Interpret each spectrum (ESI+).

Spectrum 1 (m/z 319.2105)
95.0855 100 C7H11+
81.0701 93 C6H9+
247.1688 84 C16H23O2+ loss of H8O4
237.1844 81 C15H25O2+ loss of CH6O4
109.1012 74 C8H13+
201.1637 72 C15H21+
265.1794 54 C16H25O3+ loss of 3 H2O
139.0754 52 C8H11O2+
219.1739 45 C15H23O+
135.1169 45 C10H15+
67.0546 37 C5H7+
121.1013 37 C9H13+
145.1009 34 C11H13+
153.0909 30 C9H13O2+
Assignment: Likely formula C16H30O6 ([M+H]+, ion C16H31O6+). Class: Fatty Acyls. RT 3.2 min.
Ranked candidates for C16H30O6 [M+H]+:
- 23% 7,8-dihydroxyhexadecanedioic acid, O=C(O)CCCCCCCC(O)C(O)CCCCCC(=O)O
- 77% something else

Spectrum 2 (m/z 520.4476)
520.4472 100 C31H58N3O3+ precursor
72.0810 29 C4H10N+
414.3356 23
503.4207 15 C31H55N2O3+ loss of NH3
396.3268 11
173.1330 10 C13H17+
159.1169 9 C12H15+
70.0653 9 C4H8N+
415.3398 8
432.3501 7
107.0853 7 C8H11+
95.0854 7 C7H11+
121.1013 7 C9H13+
219.1377 7 C14H19O2+
Assignment: Likely formula C31H57N3O3 ([M+H]+, ion C31H58N3O3+). Class: Steroids and steroid derivatives. RT 3.5 min.
Ranked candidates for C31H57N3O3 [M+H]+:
- 9% CC(CCC(=O)O)C1CCC2C3C(O)CC4CC(NCCCNCCCCN)CCC4(C)C3CCC12C
- 6% CC(CCC(=O)NCCCNCCCCN)C1CCC2C3CC(O)C4CC(O)CCC4(C)C3CCC12C (in silico)
- 85% something else

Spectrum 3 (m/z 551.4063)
551.4073 100 C31H55N2O6+ precursor
126.0913 31 C7H12NO+
143.1178 13 C7H15N2O+
112.0758 12 C6H10NO+
533.3972 11 C31H53N2O5+ loss of H2O
412.3217 11
430.3303 9 C27H44NO3+
448.3424 9 C27H46NO4+
515.3827 8 C31H51N2O4+ loss of 2 H2O
394.3097 6 C24H42O4+•
337.2527 5
431.3379 4 C24H47O6+
319.2429 4
534.4033 4
Assignment: Likely formula C31H54N2O6 ([M+H]+, ion C31H55N2O6+). Class: Steroids and steroid derivatives. RT 3.5 min.
Ranked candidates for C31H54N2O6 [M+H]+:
- 15% CC(CCC(=O)NCCCNCCCC(=O)O)C1CCC2C3C(O)CC4CC(O)CCC4(C)C3CC(O)C12C (in silico)
- 85% something else

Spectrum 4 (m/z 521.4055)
521.4059 100 C29H53N4O4+ precursor
114.1027 6 C5H12N3+
72.0810 4 C4H10N+
450.3482 4 C29H44N3O+ loss of H9NO3
503.4013 2
107.0854 2 C8H11+
115.0862 2 C5H11N2O+
93.0698 1 C7H9+
451.3490 1
121.1008 1 C9H13+
319.2399 1 C19H31N2O2+
70.0654 1 C4H8N+
111.0803 1 C7H11O+
408.3235 1
Assignment: Likely formula C29H52N4O4 ([M+H]+, ion C29H53N4O4+). Class: Steroids and steroid derivatives. RT 3.5 min.
Ranked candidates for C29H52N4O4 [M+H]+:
- 14% CC(CCC(=O)NCCCCNC(=N)N)C1CCC2C3C(O)C(O)C4CC(O)CCC4(C)C3CCC12C (in silico)
- 3% CC(CCC(=O)NCCCCNC(=N)N)C1C(O)CC2C3C(O)CC4CC(O)CCC4(C)C3CCC21C (in silico)
- 3% CC(CCC(=O)NCCCCNC(=N)N)C1CCC2C3C(O)CC4CC(O)CCC4(C)C3CC(O)C12C (in silico)
- 80% something else

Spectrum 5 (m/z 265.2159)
95.0855 100 C7H11+
81.0700 94 C6H9+
265.2157 80 C17H29O2+ precursor
109.1012 66 C8H13+
67.0546 54 C5H7+
121.1012 35 C9H13+
93.0700 34 C7H9+
147.1167 30 C11H15+
133.1013 29 C10H13+
123.1167 26 C9H15+
224.1249 26
87.0441 25 C4H7O2+
135.1169 24 C10H15+
69.0702 22 C5H9+
Assignment: Composition C17H29O2+; not identified further. Class: Fatty Acyls. RT 3.7 min.

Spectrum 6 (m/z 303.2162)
249.1848 100 C16H25O2+ loss of 3 H2O
121.1012 26 C9H13+
250.1879 20
93.0699 15 C7H9+
135.1167 13 C10H15+
107.0855 13 C8H11+
137.0958 10
231.1744 10 C16H23O+ loss of H8O4
267.1947 10 C16H27O3+ loss of 2 H2O
133.1012 9 C10H13+
151.1117 9
81.0700 9 C6H9+
95.0855 9 C7H11+
213.1636 8 C16H21+ loss of H10O5
Assignment: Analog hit: 13,14-dihydro Prostaglandin F1-alpha | CCCCCC(O)CCC1C(O)CC(O)C1CCCCCCC(=O)O | [M+H]+ | delta -56.0626 | -C4H8. Formula C16H30O5, [M+H]+. The formula is firmer than the structure. RT 3.8 min.

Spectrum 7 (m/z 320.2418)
249.1847 100 C16H25O2+ loss of H9NO3
267.1951 23 C16H27O3+ loss of 2 H2O + NH3
250.1880 21
121.1011 19 C9H13+
93.0699 9 C7H9+
81.0700 9 C6H9+
135.1167 9 C10H15+
107.0855 9 C8H11+
95.0855 8 C7H11+
231.1741 8 C16H23O+ loss of H11NO4
137.0959 7 C9H13O+
151.1115 6 C10H15O+
133.1013 6 C10H13+
285.2070 6 C16H29O4+ loss of H2O + NH3
Assignment: Likely formula C16H30O5 ([M+NH4]+, ion C16H34NO5+). RT 3.8 min.

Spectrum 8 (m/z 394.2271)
81.0700 100 C6H9+
277.2157 95
95.0855 85 C7H11+
67.0546 66 C5H7+
109.1012 63 C8H13+
359.1879 59 C18H31O5S+ loss of H2O + NH3
107.0492 52 C7H7O+
165.0182 50 C8H5O4+
70.0654 49
301.0699 47
93.0699 47 C7H9+
121.1012 42 C9H13+
357.2695 40
279.2310 38
Assignment: Composition C18H36NO6S+; not identified further. RT 3.9 min.

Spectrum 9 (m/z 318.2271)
237.1848 100 C15H25O2+ loss of CH7NO3
265.1794 43 C16H25O3+ loss of 2 H2O + NH3
95.0855 41 C7H11+
201.1638 35 C15H21+
81.0700 34 C6H9+
139.0752 34 C8H11O2+
219.1745 33 C15H23O+ loss of CH9NO4
109.1012 26 C8H13+
153.0910 24 C9H13O2+
283.1896 19 C16H27O4+ loss of H2O + NH3
238.1882 18
121.1010 15 C9H13+
135.1167 14 C10H15+
67.0547 13 C5H7+
Assignment: Likely formula C16H28O5 ([M+NH4]+, ion C16H32NO5+). RT 4.0 min.

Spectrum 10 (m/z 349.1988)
349.1986 100 C18H30NaO5+ precursor
277.2155 13
295.2257 8
121.1013 7 C9H13+
135.1165 6 C10H15+
81.0700 6 C6H9+
95.0854 6 C7H11+
109.1010 5 C8H13+
221.1155 5 C11H18NaO3+
67.0545 5 C5H7+
278.2190 4
251.1240 4 C12H20NaO4+ loss of C6H10O
93.0698 4 C7H9+
149.1326 4 C11H17+
Assignment: Likely formula C18H30O5 ([M+Na]+, ion C18H30NaO5+). RT 4.0 min.

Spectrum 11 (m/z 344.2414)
97.0648 100 C6H9O+
81.0700 98 C6H9+
69.0702 77 C5H9+
115.0753 67 C6H11O2+
95.0855 63 C7H11+
93.0699 58 C7H9+
135.1167 52 C10H15+
121.1012 45 C9H13+
107.0855 44 C8H11+
79.0543 43 C6H7+
147.1168 42 C11H15+
109.0647 42 C7H9O+
67.0546 40 C5H7+
149.1323 40 C11H17+
Assignment: Likely formula C18H30O5 ([M+NH4]+, ion C18H34NO5+). RT 4.0 min.

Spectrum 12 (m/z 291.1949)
273.1847 100 C18H25O2+ loss of H2O
291.1945 54 C18H27O3+ precursor
119.0854 31 C9H11+
81.0700 30 C6H9+
245.1900 28 C17H25O+ loss of CH2O2
274.1879 28
133.1011 27 C10H13+
109.0648 25 C7H9O+
161.0962 24 C11H13O+
107.0854 24 C8H11+
95.0854 24 C7H11+
145.1010 24 C11H13+
93.0698 22 C7H9+
131.0855 21 C10H11+
Assignment: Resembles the [M+H-2H2O]+ spectrum of FA 18:2;O3 (m/z 293.2111); the precursor differs by -H2. That gives C18H27O3+. The formula is firmer than the structure. RT 4.0 min.

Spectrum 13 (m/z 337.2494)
337.2513 100 C24H33O+ precursor
319.2404 35 C24H31+ loss of H2O
159.1169 26 C12H15+
95.0856 24 C7H11+
107.0856 21 C8H11+
81.0700 19 C6H9+
121.1009 18 C9H13+
109.1010 18 C8H13+
209.1322 15 C16H17+
105.0699 15 C8H9+
147.1165 14 C11H15+
119.0857 13 C9H11+
133.1007 13 C10H13+
161.1323 13 C12H17+
Assignment: Composition C24H33O+; not identified further. RT 4.1 min.

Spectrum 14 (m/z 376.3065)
295.2260 100 C18H31O3+ loss of C2H11NO2
277.2159 29 C18H29O2+ loss of C2H13NO3
296.2293 25
313.2366 22 C18H33O4+ loss of C2H9NO
321.2412 22
81.0700 21 C6H9+
95.0856 21 C7H11+
359.2679 16
121.1012 15 C9H13+
99.0804 14 C6H11O+
67.0546 14 C5H7+
141.1272 13 C9H17O+
109.1012 12 C8H13+
93.0700 12 C7H9+
Assignment: Likely formula C20H38O5 ([M+NH4]+, ion C20H42NO5+). Class: Fatty Acyls. RT 4.2 min.

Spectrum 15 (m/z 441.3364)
149.0962 100 C10H13O+
95.0856 31 C7H11+
189.1272 26 C13H17O+
81.0700 26 C6H9+
109.1010 22 C8H13+
121.1012 20 C9H13+
147.1171 18 C11H15+
85.0287 16
107.0854 16 C8H11+
135.1168 15 C10H15+
133.1012 14 C10H13+
105.0697 12 C8H9+
159.1169 11 C12H15+
161.1323 11 C12H17+
Assignment: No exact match. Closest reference: Trametenolic acid, CC(C)=CCCC(C(=O)O)C1CCC2(C)C3=C(CCC12C)C1(C)CCC(O)C(C)(C)C1CC3 ([M+H-H2O]+ 439.3571), shifted by +1.9793 (+O -CH2). That gives C29H45O3+. Treat the relationship as a lead only. RT 4.8 min.

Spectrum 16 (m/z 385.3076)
367.2985 100 C26H39O+ loss of H2O
113.0963 44 C7H13O+
368.3038 36
187.1477 30 C14H19+
159.1168 29 C12H15+
81.0700 28 C6H9+
107.0855 28 C8H11+
95.0856 26 C7H11+
241.1950 21 C18H25+
133.1008 19 C10H13+
385.3097 19 C26H41O2+ precursor
161.1325 19 C12H17+
93.0698 18 C7H9+
135.1167 17 C10H15+
Assignment: Composition C26H41O2+; not identified further. Class: Steroids and steroid derivatives. RT 4.8 min.
Ranked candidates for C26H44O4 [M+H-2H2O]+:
- 42% CCC(=O)CCC(C)C1CCC2C3C(O)CC4CC(O)CCC4(C)C3CC(O)C12C
- 5% CCC(=O)CCC(C)C1CCC2C3CC(O)C4CC(O)CCC4(C)C3CC(O)C12C
- 4% CC(=O)CCC(C)C1CCC2C3C(O)CC4(C)CC(O)CCC4(C)C3CC(O)C12C
- 3% CCC(=O)CCC(C)C1CCC2C3CC(O)C4(O)CC(O)CCC4(C)C3CCC12C (in silico)
- 46% something else

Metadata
Organism or sample type: Mus musculus
Mass spectrometer: Q Exactive
Strain: C57BL/6N
Method: C18 UHPLC, Q Exactive, positive mode
Material: feces
Title: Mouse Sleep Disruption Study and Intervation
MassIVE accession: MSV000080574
